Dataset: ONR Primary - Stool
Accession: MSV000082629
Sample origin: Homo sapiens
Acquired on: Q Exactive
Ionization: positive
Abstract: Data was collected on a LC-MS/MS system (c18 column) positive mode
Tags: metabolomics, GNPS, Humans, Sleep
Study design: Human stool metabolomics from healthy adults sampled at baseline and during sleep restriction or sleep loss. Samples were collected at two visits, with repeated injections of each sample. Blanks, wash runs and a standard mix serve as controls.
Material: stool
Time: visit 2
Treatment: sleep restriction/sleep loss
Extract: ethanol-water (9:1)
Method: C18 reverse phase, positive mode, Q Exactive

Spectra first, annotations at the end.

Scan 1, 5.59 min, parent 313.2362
55.0547 19 C4H7+
57.0340 14 C3H5O+
57.0704 20 C4H9+
67.0546 29 C5H7+
69.0702 30 C5H9+
71.0858 100 C5H11+
79.0544 12 C6H7+
81.0701 45 C6H9+
83.0856 33 C6H11+
93.0698 13 C7H9+
95.0855 57 C7H11+
97.1012 41 C7H13+
99.0804 91 C6H11O+
107.0855 25 C8H11+
109.1013 33 C8H13+
111.1169 13 C8H15+
113.0959 13 C7H13O+
119.0856 13 C9H11+
121.1013 14
123.1168 24 C9H15+
125.0962 15
133.1011 17
137.1327 15 C10H17+
147.1164 13
203.1798 25
221.1900 12 C15H25O+ (C3H8O3 lost)
257.2112 37
313.2397 35 C18H33O4+ precursor
Scan 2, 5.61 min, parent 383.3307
67.0546 29 C5H7+
69.0701 18 C5H9+
81.0701 37 C6H9+
83.0856 28 C6H11+
85.0649 16 C5H9O+
93.0699 25 C7H9+
95.0855 46 C7H11+
97.1013 24 C7H13+
105.0699 19 C8H9+
107.0856 34 C8H11+
109.1012 54 C8H13+
111.0802 16 C7H11O+
119.0856 23 C9H11+
121.1012 22
125.0962 27
127.1117 15 C8H15O+
133.1013 25
135.1171 19 C10H15+
145.1015 17 C11H13+
147.1166 20 C11H15+
149.1329 17 C11H17+
159.1167 18 C12H15+
161.1325 21 C12H17+
175.1482 15 C13H19+
189.1129 16
201.1636 15 C15H21+
255.2106 20 C19H27+
383.3305 100 C27H43O+ precursor
Scan 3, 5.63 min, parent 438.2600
55.0547 24 C4H7+
62.0605 41 C2H8NO+
67.0546 39 C5H7+
69.0702 25 C5H9+
71.0859 18 C5H11+
79.0546 20 C6H7+
81.0700 64 C6H9+
83.0855 39 C6H11+
93.0700 41 C7H9+
95.0856 39 C7H11+
97.0650 24 C6H9O+
97.1012 44 C7H13+
107.0855 46 C8H11+
109.1013 39 C8H13+
119.0857 19 C9H11+
121.1010 45
123.1167 18 C9H15+
125.0962 47
131.0856 17 C10H11+
133.1012 22
135.1165 36 C10H15+
149.0964 16 C10H13O+
149.1326 18 C11H17+
163.1120 22 C11H15O+
189.1119 18 C9H17O4+
205.1951 17 C15H25+
227.1279 17 C12H19O4+
297.2418 100 C18H33O3+
Scan 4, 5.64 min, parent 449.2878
67.0545 53 C5H7+
69.0701 32 C5H9+
71.0495 52 C4H7O+
71.0859 32
81.0699 99 C6H9+
83.0855 32 C6H11+
93.0702 96 C7H9+
95.0856 81 C7H11+
97.0646 30
99.0805 32
105.0698 32 C8H9+
107.0857 100 C8H11+
109.0648 63 C7H9O+
109.1014 57 C8H13+
111.0804 51
119.0856 90 C9H11+
121.0645 32 C8H9O+
121.1010 58
123.0805 78
125.0962 88
127.1120 62
131.0857 32 C10H11+
133.1013 59
135.0809 48
147.1173 33 C11H15+
149.0961 65 C10H13O+
163.1119 84 C11H15O+
165.0901 49 C10H13O2+
Scan 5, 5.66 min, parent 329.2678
55.0548 45 C4H7+
57.0340 34 C3H5O+
57.0704 46 C4H9+
67.0546 42 C5H7+
69.0702 90 C5H9+
71.0858 50 C5H11+
79.0544 23 C6H7+
81.0699 96 C6H9+
83.0856 91 C6H11+
93.0699 51 C7H9+
95.0855 100 C7H11+
97.0646 36 C6H9O+
97.1012 84 C7H13+
99.0802 23 C6H11O+
107.0855 53 C8H11+
109.1015 47 C8H13+
111.0805 27 C7H11O+
119.0859 22 C9H11+
121.1011 76
123.1167 34 C9H15+
125.0962 34
135.1171 49 C10H15+
149.1327 43 C11H17+
159.1168 27 C12H15+
219.2115 37 C16H27+
237.2209 72 C16H29O+ (C3H8O3 lost)
311.2582 59 C19H35O3+ (H2O lost)
329.2690 38 C19H37O4+ precursor
Scan 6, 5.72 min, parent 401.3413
55.0547 36 C4H7+
67.0546 42 C5H7+
69.0702 33 C5H9+
79.0544 28 C6H7+
81.0701 79 C6H9+
83.0857 100 C6H11+
93.0699 40 C7H9+
95.0855 77 C7H11+
97.1011 68 C7H13+
107.0854 58 C8H11+
109.1012 61 C8H13+
111.0805 39 C7H11O+
119.0854 34 C9H11+
121.1012 63
125.0960 67
133.1014 34
135.1166 34 C10H15+
147.1166 43 C11H15+
149.1325 28 C11H17+
161.1328 43 C12H17+
175.0964 37
175.1478 32 C13H19+
189.1124 39
189.1635 37 C14H21+
201.1636 33 C15H21+
203.1795 27 C15H23+
215.1790 34 C16H23+
401.3418 100 C27H45O2+ precursor
Scan 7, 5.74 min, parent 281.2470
55.0547 49 C4H7+
57.0704 58 C4H9+
67.0546 72 C5H7+
69.0703 77 C5H9+
71.0859 77 C5H11+
79.0544 31 C6H7+
81.0701 100 C6H9+
83.0857 53 C6H11+
93.0699 66 C7H9+
95.0492 31 C6H7O+
95.0856 96 C7H11+
97.1010 57 C7H13+
99.0805 57 C6H11O+
107.0856 53 C8H11+
109.0647 38 C7H9O+
109.1011 65 C8H13+
111.0805 32 C7H11O+
119.0858 37 C9H11+
121.1014 44
133.1012 47
135.1168 32 C10H15+
137.0599 33
137.0964 38 C9H13O+
147.1168 39 C11H15+
151.1122 49
165.1270 40
183.1016 33
263.2011 63
Scan 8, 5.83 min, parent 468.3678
67.0546 4
69.0702 4
81.0700 15 C6H9+
83.0856 9
93.0699 11 C7H9+
95.0855 13 C7H11+
97.1011 11 C7H13+
99.0805 10
105.0699 9 C8H9+
107.0855 14 C8H11+
109.1015 13 C8H13+
119.0856 8 C9H11+
121.1011 13
123.0802 7
123.1166 7 C9H15+
125.0961 10
133.1011 10
145.1015 16 C11H13+
147.1166 9 C11H15+
159.1170 11 C12H15+
173.1317 7 C13H17+
199.1479 7 C15H19+
213.1635 7 C16H21+
241.1953 6 C18H25+
379.2999 7 C27H39O+ (H11NO4 lost)
397.3101 100 C27H41O2+ (H9NO3 lost)
398.3149 11
415.3211 28 C27H43O3+ (2 H2O + NH3 lost)
Scan 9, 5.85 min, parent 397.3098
67.0545 12 C5H7+
79.0544 11 C6H7+
81.0701 19 C6H9+
83.0856 10 C6H11+
93.0699 12 C7H9+
95.0855 23 C7H11+
97.1012 22 C7H13+
105.0701 11 C8H9+
107.0855 20 C8H11+
109.1011 18 C8H13+
119.0855 11 C9H11+
121.1012 7
123.0804 9
125.0961 19
133.1010 15
135.1166 9 C10H15+
145.1011 19 C11H13+
147.1165 11 C11H15+
159.1168 19 C12H15+
161.1323 12 C12H17+
173.1323 8 C13H17+
189.1119 11
199.1483 10 C15H19+
213.1640 15 C16H21+
227.1793 13 C17H23+
241.1956 10 C18H25+
255.2114 9 C19H27+
397.3097 100 C27H41O2+ precursor
Scan 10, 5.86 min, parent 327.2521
55.0548 25 C4H7+
57.0340 38 C3H5O+
57.0704 52 C4H9+
67.0545 38 C5H7+
69.0702 73 C5H9+
71.0494 71 C4H7O+
71.0857 23 C5H11+
81.0700 86 C6H9+
83.0857 66 C6H11+
85.0648 32 C5H9O+
93.0699 18 C7H9+
95.0855 100 C7H11+
97.1010 56 C7H13+
99.0805 36 C6H11O+
107.0855 24 C8H11+
109.1012 72 C8H13+
111.1169 27 C8H15+
121.1011 27
123.1168 38 C9H15+
125.0960 18
133.1011 18
135.1168 20 C10H15+
137.1324 23 C10H17+
147.1167 18 C11H15+
161.1326 17 C12H17+
217.1946 21 C16H25+
271.2257 56 C16H31O3+ (C3H4O lost)
327.2546 58 C19H35O4+ precursor
Scan 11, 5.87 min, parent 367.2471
55.0547 13 C4H7+
67.0546 23 C5H7+
69.0701 19 C5H9+
71.0493 14 C4H7O+
71.0857 19 C5H11+
81.0700 23 C6H9+
83.0857 13 C6H11+
85.0648 12 C5H9O+
93.0697 21 C7H9+
95.0854 39 C7H11+
97.0646 13 C6H9O+
97.1011 21 C7H13+
99.0805 16 C6H11O+
105.0698 12 C8H9+
107.0854 30 C8H11+
109.1012 21 C8H13+
119.0857 16 C9H11+
121.0648 11 C8H9O+
121.1009 21
125.0963 17
133.1011 18
137.0962 12 C9H13O+
151.1116 31 C10H15O+
163.1118 17 C11H15O+
177.1275 13 C12H17O+
275.2007 45 C18H27O2+ (C3H8O3 lost)
293.2108 17 C18H29O3+ (C3H6O2 lost)
367.2467 100 C21H35O5+ precursor
Scan 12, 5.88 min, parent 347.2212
67.0545 13 C5H7+
71.0493 16 C4H7O+
71.0858 52 C5H11+
81.0700 30 C6H9+
93.0698 27 C7H9+
95.0491 12 C6H7O+
95.0854 17 C7H11+
99.0804 42 C6H11O+
105.0696 17 C8H9+
107.0855 46 C8H11+
109.0649 28 C7H9O+
109.1011 31 C8H13+
111.0807 15 C7H11O+
119.0858 36 C9H11+
121.0647 16 C8H9O+
121.1012 14
123.0808 25
125.0960 52
135.0807 30
135.1168 34 C10H15+
145.1018 12 C11H13+
149.0960 28 C10H13O+
161.0959 37 C11H13O+
219.1378 26 C14H19O2+
249.1485 17 C15H21O3+ (C6H10O lost)
305.2107 46 C19H29O3+ (C2H2O lost)
329.2117 53 C21H29O3+ (H2O lost)
347.2207 100 C21H31O4+ precursor
Scan 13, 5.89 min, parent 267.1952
67.0546 15 C5H7+
69.0702 13 C5H9+
71.0858 56 C5H11+
81.0337 13 C5H5O+
81.0700 40 C6H9+
83.0492 14 C5H7O+
93.0700 24 C7H9+
95.0490 18 C6H7O+
95.0855 34 C7H11+
97.0648 14 C6H9O+
99.0439 17
99.0805 57 C6H11O+
105.0699 19 C8H9+
107.0854 20 C8H11+
109.0650 20 C7H9O+
109.1013 16 C8H13+
119.0857 14 C9H11+
121.1012 14
123.0803 24
123.1165 13 C9H15+
151.1118 15 C10H15O+
163.1120 18 C11H15O+
165.1274 23 C11H17O+
209.1167 27
221.1904 14
249.1481 18
249.1851 27 C16H25O2+ (H2O lost)
267.1954 100 C16H27O3+ precursor
Scan 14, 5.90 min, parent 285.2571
55.0548 15 C4H7+
57.0704 10 C4H9+
67.0546 14 C5H7+
69.0702 12 C5H9+
71.0858 13 C5H11+
81.0700 47 C6H9+
83.0855 20 C6H11+
93.0699 18 C7H9+
95.0855 46 C7H11+
97.1011 17 C7H13+
105.0701 10 C8H9+
107.0854 17 C8H11+
109.1012 31 C8H13+
119.0856 20 C9H11+
121.1014 19
123.1167 23 C9H15+
133.1012 18
135.1166 31 C10H15+
147.1166 18 C11H15+
149.1324 30 C11H17+
161.1332 21 C12H17+
163.1482 12 C12H19+
175.1482 27 C13H19+
189.1635 28 C14H21+ (C7H12 lost)
203.1797 17 C15H23+ (C6H10 lost)
215.1067 18
267.1746 15
285.2581 100 C21H33+ precursor
Scan 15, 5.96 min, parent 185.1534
55.0547 40 C4H7+
57.0339 8 C3H5O+
57.0704 8 C4H9+
67.0546 19 C5H7+
69.0702 100 C5H9+
71.0495 10 C4H7O+
71.0858 25 C5H11+
79.0544 26 C6H7+
81.0700 35 C6H9+
83.0492 43 C5H7O+
83.0857 15 C6H11+
93.0698 50 C7H9+ (C4H12O2 lost)
95.0855 30 C7H11+ (C4H10O2 lost)
97.0647 33 C6H9O+ (C5H12O lost)
97.1011 48 C7H13+ (C4H8O2 lost)
99.0802 14 C6H11O+ (C5H10O lost)
101.0598 7 C5H9O2+ (C6H12 lost)
107.0855 9 C8H11+ (C3H10O2 lost)
111.1166 10 C8H15+ (C3H6O2 lost)
121.1013 43
125.0597 7
129.0697 8
139.1117 84 C9H15O+ (C2H6O lost)
142.0776 8
143.0856 15
157.1018 21
157.1223 72 C9H17O2+ (C2H4 lost)
185.1537 53 C11H21O2+ precursor
Scan 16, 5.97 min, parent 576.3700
55.0548 10 C4H7+
59.0496 10 C3H7O+
67.0547 12 C5H7+
71.0861 12 C5H11+
81.0700 22 C6H9+
83.0857 11 C6H11+
93.0700 31 C7H9+
95.0856 23 C7H11+
97.1013 39 C7H13+
99.0439 12 C5H7O2+
107.0856 21 C8H11+
109.0648 9 C7H9O+
109.1011 28 C8H13+
111.0807 10 C7H11O+
119.0856 13 C9H11+
121.1011 11
123.1170 9 C9H15+
125.0601 9 C7H9O2+
125.0962 73
133.1011 20
137.0963 10 C9H13O+
153.0912 10 C9H13O2+
163.1113 12 C11H15O+
171.1013 10 C9H15O3+
189.1116 45 C9H17O4+
227.1272 100 C12H19O4+
245.1384 30 C12H21O5+
541.3362 9 C29H49O9+ (H2O + NH3 lost)
Scan 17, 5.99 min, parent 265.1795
55.0547 9 C4H7+
67.0545 19 C5H7+
69.0702 10 C5H9+
71.0858 35 C5H11+
79.0543 10 C6H7+
81.0700 27 C6H9+
83.0856 10 C6H11+
93.0699 21 C7H9+
95.0854 27 C7H11+
99.0805 23 C6H11O+
107.0855 21 C8H11+
109.1012 16 C8H13+
119.0857 13 C9H11+
121.0647 10 C8H9O+
121.1011 12
123.0441 12 C7H7O2+
123.0802 12
125.0233 38 C6H5O3+
133.1010 9
135.0805 15
135.1168 11 C10H15+
139.0388 9 C7H7O3+
147.0803 32 C10H11O+
149.0961 15 C10H13O+
165.0910 19 C10H13O2+
195.1016 74 C11H15O3+ (C5H10 lost)
247.1698 19 C16H23O2+ (H2O lost)
265.1797 100 C16H25O3+ precursor
Scan 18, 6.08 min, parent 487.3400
55.0548 25 C4H7+
59.0496 77
71.0495 13 C4H7O+
81.0701 40 C6H9+
83.0858 27 C6H11+
85.0647 13 C5H9O+
91.0542 25 C7H7+
93.0698 100 C7H9+
95.0856 48 C7H11+
97.1012 25
99.0438 13 C5H7O2+
99.0805 27 C6H11O+
107.0855 56 C8H11+
109.0647 13 C7H9O+
109.1011 33 C8H13+
111.0805 35 C7H11O+
119.0858 28 C9H11+
121.1012 41
123.0803 26
125.0958 48
127.1116 30
133.1013 31
145.1015 23 C11H13+
147.1168 22 C11H15+
149.0960 30 C10H13O+
151.1123 19 C10H15O+
163.1117 33 C11H15O+
487.3394 25 C30H47O5+ precursor
Scan 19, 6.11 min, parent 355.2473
55.0548 20 C4H7+
57.0703 23 C4H9+
67.0546 32 C5H7+
69.0703 27 C5H9+
71.0858 81 C5H11+
79.0545 19 C6H7+
81.0700 60 C6H9+
83.0859 31 C6H11+
91.0541 23 C7H7+
93.0698 28 C7H9+
95.0856 48 C7H11+
97.1011 28 C7H13+
99.0804 100 C6H11O+
107.0854 32 C8H11+
109.1013 38 C8H13+
111.0804 20 C7H11O+
119.0855 18 C9H11+
121.1009 32
125.0962 30
133.1011 23
147.1169 37 C11H15+
149.0960 29 C10H13O+
151.1116 27 C10H15O+
165.1273 24 C11H17O+
203.1275 18 C10H19O4+
263.2005 43 C17H27O2+ (C3H8O3 lost)
273.1852 25 C18H25O2+ (C2H10O3 lost)
291.1952 41 C18H27O3+ (C2H8O2 lost)
Scan 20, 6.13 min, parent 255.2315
55.0546 20 C4H7+
57.0704 62 C4H9+
67.0546 57 C5H7+
69.0702 66 C5H9+
71.0494 20 C4H7O+
71.0857 83 C5H11+
79.0545 25 C6H7+
81.0700 79 C6H9+
83.0494 21 C5H7O+
83.0857 72 C6H11+
85.0650 19 C5H9O+
85.1011 20 C6H13+
93.0700 54 C7H9+
95.0855 100 C7H11+
97.0646 19 C6H9O+
97.1011 25 C7H13+
99.0805 29 C6H11O+
107.0851 54 C8H11+
109.1011 53 C8H13+
111.0803 48 C7H11O+
121.1012 29
123.1164 24 C9H15+
125.0964 43
135.1169 47 C10H15+
157.1009 20
163.1123 18
185.0960 17
237.1850 22
Scan 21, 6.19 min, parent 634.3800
55.0546 13 C4H7+
67.0546 22 C5H7+
69.0702 7 C5H9+
79.0545 8 C6H7+
83.0494 8 C5H7O+
83.0857 30 C6H11+
93.0699 9 C7H9+
95.0856 24 C7H11+
97.1014 47 C7H13+
99.0440 9 C5H7O2+
105.0697 9 C8H9+
107.0856 31 C8H11+
109.1013 22 C8H13+
111.0803 12 C7H11O+
121.1013 7
125.0961 97
135.0804 10
143.1067 13 C8H15O2+
147.1165 7 C11H15+
153.0914 11 C9H13O2+
189.1130 42 C9H17O4+
203.1267 7
227.1279 100 C12H19O4+
397.2220 24 C21H33O7+
415.2324 19 C21H35O8+
429.2494 33 C22H37O8+
483.7734 6
632.4682 6
Scan 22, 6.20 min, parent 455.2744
55.0547 4 C4H7+
57.0340 6 C3H5O+
57.0704 8 C4H9+
62.0605 5
67.0546 4
69.0702 9 C5H9+
71.0859 7 C5H11+
75.0443 2
81.0701 7 C6H9+
83.0857 12 C6H11+
85.1013 4
93.0699 2
95.0856 8 C7H11+
97.1013 11 C7H13+
98.9842 47 H4O4P+
107.0857 3
109.1013 6 C8H13+
111.0804 2
111.1171 4
121.1013 4
123.1169 2
125.0961 4
133.1013 2
155.0104 100 C3H8O5P+
173.0210 14 C3H10O6P+
229.0473 11 C6H14O7P+
313.2735 14 C19H37O3+
314.2762 5

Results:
1 (313.2362): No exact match. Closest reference: MG 16:1 ([M+H-H2O]+ 311.2581), shifted by +1.9793 (+O -CH2). Ion formula C18H33O4+. The formula is firmer than the structure.
2 (383.3307): The ion is C27H43O+.
3 (438.2600): [M+H]+ of LPE 15:1, C20H40NO7P (rule-based lipid annotation).
4 (449.2878): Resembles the [M+H]+ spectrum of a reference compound (CC(=O)OC1C(=O)C(C)=C(CCC(C)CC(=O)O)C2(C)CCCC(C)(C)C12, m/z 379.2479); the precursor differs by +C4H6O. Likely C26H40O6, observed as [M+H]+. Treat the relationship as a lead only.
5 (329.2678): [M+H]+ of MG 16:1, C19H36O4.
6 (401.3413): The ion is C27H45O2+.
7 (281.2470): [M+H]+ of C18H32O2. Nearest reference: FA 18:2; the fit is partial. The isomer Chaulmoogric Acid fits about as well.
8 (468.3678): Formula C27H46O5, ion [M+NH4]+. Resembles trihydroxycholestanoic acid (CC(CCCC(C)C1CCC2C3C(O)CC4CC(O)CCC4(C)C3CC(O)C12C)C(=O)O) but not peak for peak; possibly an isomer.
9 (397.3098): The ion is C27H41O2+. May be an in-source fragment of 8.
10 (327.2521): The ion is C19H35O4+.
11 (367.2471): Ion formula probably C21H35O5+.
12 (347.2212): The ion is C21H31O4+.
13 (267.1952): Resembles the [M+H]+ spectrum of FA 18:3;O (m/z 295.2268); the precursor differs by -C2H4. Formula C16H26O3, [M+H]+. The scaffold is a hypothesis.
14 (285.2571): The ion is C21H33+.
Chance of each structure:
pregnanediol, CC(O)C1CCC2C3CCC4CC(O)CCC4(C)C3CCC12C as [M+H-2H2O]+: 0.30
C=C1CCC(=CC=C2CCCC3(C)C(C)CCC23)CC1C as [M+H]+: 0.06
bolasterone m, CC1CC2CC(O)CCC2(C)C2CCC3(C)C(CCC3(C)O)C12 as [M+H-2H2O]+: 0.03
other: 0.61
15 (185.1534): The ion is C11H21O2+.
16 (576.3700): C29H54NO10+; most likely C29H50O10 as [M+NH4]+. No structure assigned.
17 (265.1795): The ion is C16H25O3+.
18 (487.3400): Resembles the [M+H]+ spectrum of Enoxolone (CC1(C(=O)O)CCC2(C)CCC3(C)C(=C2C1)CC(=O)C1C2(C)CCC(O)C(C)(C)C2CCC13C, m/z 471.3469); the precursor differs by +O. Ion C30H47O5+, neutral C30H46O5. The link is tentative.
19 (355.2473): The ion is C20H35O5+.
20 (255.2315): The ion is C16H31O2+.
21 (634.3800): C31H56NO12+; most likely C31H52O12 as [M+NH4]+. No structure assigned.
22 (455.2744): C21H44O8P+; most likely C21H43O8P as [M+H]+. No structure assigned.
